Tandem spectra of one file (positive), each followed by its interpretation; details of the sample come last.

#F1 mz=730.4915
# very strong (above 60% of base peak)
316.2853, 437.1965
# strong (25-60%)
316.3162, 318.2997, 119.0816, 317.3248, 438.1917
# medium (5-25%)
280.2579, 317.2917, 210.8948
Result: No annotation. Retention 6.1 min.

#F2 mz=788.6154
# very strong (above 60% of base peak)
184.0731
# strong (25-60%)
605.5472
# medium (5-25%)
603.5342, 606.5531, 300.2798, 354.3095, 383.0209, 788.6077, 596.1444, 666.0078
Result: phosphatidylcholine; PC 36:1; C44H86NO8P; [M+H]+. Retention 6.5 min.
Peak assignments: 603.5342: C39H71O4+

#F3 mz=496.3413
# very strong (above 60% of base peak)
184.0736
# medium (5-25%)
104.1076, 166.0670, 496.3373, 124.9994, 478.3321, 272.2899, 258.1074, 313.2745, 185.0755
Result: LPC 16:0, C24H50NO7P, [M+H]+; lysophosphatidylcholine by its class-specific fragments. Retention 6.7 min.
Peak assignments: 496.3373: C24H51NO7P+ (precursor) | 478.3321: C24H49NO6P+ (loss of H2O) | 313.2745: C19H37O3+ | 124.9994: C2H6O4P+ | 104.1076: C5H14NO+

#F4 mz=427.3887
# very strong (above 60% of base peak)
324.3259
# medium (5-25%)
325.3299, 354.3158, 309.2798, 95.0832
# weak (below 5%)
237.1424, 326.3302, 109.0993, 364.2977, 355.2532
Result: Ion C25H51N2O3+, likely [M+H]+ of C25H50N2O3; structure open. Likely class: Carboxylic acids and derivatives. Retention 7.5 min.
Possible structures for C25H50N2O3 [M+H]+ (probability): carboxymethyl-dimethyl-[3-(octadecanoylamino)propyl]azanium, CCCCCCCCCCCCCCCCCC(=O)NCCC[N+](C)(C)CC(=O)[O-]: 0.38 | CC(C)CCCCCCCCCCCCCCC(=O)NCCC[N+](C)(C)CC(=O)[O-]: 0.04 | something else: 0.58
Peak assignments: 324.3259: C21H42NO+ | 309.2798: C20H37O2+

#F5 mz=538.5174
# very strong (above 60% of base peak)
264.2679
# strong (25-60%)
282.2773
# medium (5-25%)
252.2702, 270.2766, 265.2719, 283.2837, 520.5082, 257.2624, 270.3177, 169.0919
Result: Fragments are those of a ceramide. Mass fits Cer 18:1;O2/16:0, C34H67NO3, as [M+H]+. Retention 8.0 min.
Peak assignments: 520.5082: C34H66NO2+ (loss of H2O) | 264.2679: C18H34N+ | 252.2702: C17H34N+

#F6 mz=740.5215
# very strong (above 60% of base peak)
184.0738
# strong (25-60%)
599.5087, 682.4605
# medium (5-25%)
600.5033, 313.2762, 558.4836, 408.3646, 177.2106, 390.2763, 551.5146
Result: Tentative composition C41H75NO8P+. Retention 8.9 min.
Peak assignments: 682.4605: C38H67O8P+• | 408.3646: C29H46N+ | 390.2763: C20H41NO4P+ | 313.2762: C22H35N+•

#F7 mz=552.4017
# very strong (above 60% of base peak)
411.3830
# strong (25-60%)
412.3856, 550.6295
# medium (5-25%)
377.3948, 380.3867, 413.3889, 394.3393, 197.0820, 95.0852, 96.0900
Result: Lipid: LPE 23:0 (C28H58NO7P, [M+H]+). Branching and the place of the chain on the backbone are not determined. Retention 9.3 min.
Peak assignments: 411.3830: C26H51O3+ | 197.0820: C10H13O4+ | 95.0852: C7H11+

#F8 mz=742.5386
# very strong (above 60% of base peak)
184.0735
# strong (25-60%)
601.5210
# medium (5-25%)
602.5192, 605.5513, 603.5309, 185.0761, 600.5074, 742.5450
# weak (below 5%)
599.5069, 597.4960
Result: Ion formula C41H77NO8P+; adduct and structure open. Retention 9.5 min.
Peak assignments: 742.5450: C41H77NO8P+ (precursor) | 605.5513: C39H73O4+ | 601.5210: C39H69O4+ | 599.5069: C39H67O4+

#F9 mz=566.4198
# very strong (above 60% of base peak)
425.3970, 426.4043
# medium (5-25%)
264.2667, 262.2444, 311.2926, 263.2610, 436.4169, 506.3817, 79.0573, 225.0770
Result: LPE 24:0, C29H60NO7P, [M+H]+; lysophosphatidylethanolamine by its class-specific fragments. Retention 9.7 min.
Peak assignments: 436.4169: C28H54NO2+

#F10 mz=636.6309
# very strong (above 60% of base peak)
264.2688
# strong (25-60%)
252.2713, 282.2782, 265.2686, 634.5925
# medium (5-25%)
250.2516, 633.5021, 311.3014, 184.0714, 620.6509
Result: [M+H]+ of Cer 18:1;O2/23:0, C41H81NO3 (rule-based lipid annotation). Retention 10.6 min.
Peak assignments: 282.2782: C18H36NO+ | 264.2688: C18H34N+

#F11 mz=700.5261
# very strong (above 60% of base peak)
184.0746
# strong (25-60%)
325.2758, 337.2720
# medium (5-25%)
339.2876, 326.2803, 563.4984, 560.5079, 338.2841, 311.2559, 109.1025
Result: The ion is best explained as C39H75NO7P+. Retention 10.6 min.
Peak assignments: 325.2758: C20H37O3+

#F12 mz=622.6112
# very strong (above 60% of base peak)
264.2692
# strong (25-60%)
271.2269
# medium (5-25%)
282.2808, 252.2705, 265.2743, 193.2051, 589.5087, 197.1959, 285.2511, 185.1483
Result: Lipid: Cer 18:1;O2/22:0 (C40H79NO3, [M+H]+). Retention 12.0 min.
Peak assignments: 282.2808: C18H36NO+ | 271.2269: C16H31O3+ | 264.2692: C18H34N+

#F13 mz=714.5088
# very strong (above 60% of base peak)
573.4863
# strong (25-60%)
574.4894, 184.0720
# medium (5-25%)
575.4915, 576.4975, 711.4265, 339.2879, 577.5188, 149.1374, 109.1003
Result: Ion formula C39H73NO8P+; adduct and structure open. Likely class: Glycerophospholipids. Retention 12.3 min.
Peak assignments: 577.5188: C37H69O4+ | 576.4975: C36H66NO4+ | 573.4863: C37H65O4+

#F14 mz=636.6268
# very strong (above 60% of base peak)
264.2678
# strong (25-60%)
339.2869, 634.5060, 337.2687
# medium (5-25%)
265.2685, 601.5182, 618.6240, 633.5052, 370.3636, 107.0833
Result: Level 3: Cer 18:1;O2/23:0 | C41H81NO3 | [M+H]+. Retention 12.3 min.
Peak assignments: 264.2678: C18H34N+

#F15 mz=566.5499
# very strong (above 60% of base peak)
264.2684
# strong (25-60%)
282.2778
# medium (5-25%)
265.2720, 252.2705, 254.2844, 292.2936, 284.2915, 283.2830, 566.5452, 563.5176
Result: Cer 18:1;O2/18:0, C36H71NO3, [M+H]+; ceramide by its class-specific fragments. Retention 12.4 min.
Peak assignments: 566.5452: C36H72NO3+ (precursor) | 264.2684: C18H34N+ | 254.2844: C17H36N+

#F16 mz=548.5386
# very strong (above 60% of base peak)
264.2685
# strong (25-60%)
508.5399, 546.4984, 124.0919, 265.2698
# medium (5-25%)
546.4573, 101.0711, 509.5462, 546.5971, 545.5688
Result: Fragments are those of a ceramide. Mass fits Cer 18:1;O2/18:0, C36H71NO3, as [M+H-H2O]+. Retention 12.5 min.
Peak assignments: 264.2685: C18H34N+

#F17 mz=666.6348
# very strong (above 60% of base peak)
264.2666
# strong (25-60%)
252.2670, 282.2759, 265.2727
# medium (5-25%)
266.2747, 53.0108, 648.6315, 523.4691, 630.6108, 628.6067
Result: No confident match or formula. Retention 12.9 min.

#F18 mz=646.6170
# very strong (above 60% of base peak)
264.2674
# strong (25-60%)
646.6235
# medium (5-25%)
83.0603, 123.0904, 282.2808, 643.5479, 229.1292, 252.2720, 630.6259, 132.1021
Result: Level 3: Cer 18:1;O2/24:2 | C42H79NO3 | [M+H]+. Retention 12.9 min.
Peak assignments: 282.2808: C18H36NO+ | 132.1021: C6H14NO2+

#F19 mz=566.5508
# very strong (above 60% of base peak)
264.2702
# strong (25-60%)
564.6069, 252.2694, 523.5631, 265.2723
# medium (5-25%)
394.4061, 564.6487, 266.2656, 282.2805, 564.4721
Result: Lipid: Cer 18:1;O2/18:0 (C36H71NO3, [M+H]+). Retention 13.0 min.
Peak assignments: 394.4061: C26H52NO+ | 282.2805: C18H36NO+ | 264.2702: C18H34N+ | 252.2694: C17H34N+

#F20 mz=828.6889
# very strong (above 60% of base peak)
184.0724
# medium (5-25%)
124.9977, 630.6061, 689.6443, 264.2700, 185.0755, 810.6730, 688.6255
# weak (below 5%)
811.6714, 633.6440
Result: [M+H]+ of PC O-40:2, C48H94NO7P (rule-based lipid annotation). Retention 13.4 min.
Peak assignments: 810.6730: C48H93NO6P+ (loss of H2O) | 689.6443: C45H85O4+ | 688.6255: C44H82NO4+ | 264.2700: C18H34N+

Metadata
Sample origin: Homo sapiens sputum microbiota with fermented food microbes
MS platform: maXis
This injection: treatment: co-culture with fermented food FF10; material: cystic fibrosis sputum
Study: CF Sputum vs. Food
MassIVE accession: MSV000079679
